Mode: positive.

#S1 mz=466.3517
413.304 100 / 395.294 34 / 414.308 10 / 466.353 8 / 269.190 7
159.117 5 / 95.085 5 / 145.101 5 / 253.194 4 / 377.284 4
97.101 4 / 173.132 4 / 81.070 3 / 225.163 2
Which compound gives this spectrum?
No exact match. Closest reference: trihydroxycholestanoic acid, CC(CCCC(C)C1CCC2C3C(O)CC4CC(O)CCC4(C)C3CC(O)C12C)C(=O)O ([M+NH4]+ 468.3684), shifted by -2.0157 (-H2). So [M+NH4]+ of C27H44O5. Probably two fewer hydrogens (one more ring or double bond); the site is not known. The link is tentative. It comes off at 295 s.

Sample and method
Organism: Mus musculus
Mass spectrometer: Q Exactive
Study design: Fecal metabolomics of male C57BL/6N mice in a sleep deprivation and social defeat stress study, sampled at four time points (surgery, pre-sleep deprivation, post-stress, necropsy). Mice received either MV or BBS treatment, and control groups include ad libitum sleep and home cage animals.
This injection: treatment: MV; latitude and longitude as deposited: 42.06 N, 87.67 W; strain: C57BL/6N; sleep: ad libitum; time: pre sleep deprivation; material: stool; extract: methanol-water (1:1); method: C18 reverse phase, positive mode, Q Exactive
Project: ONR Primary - Stool
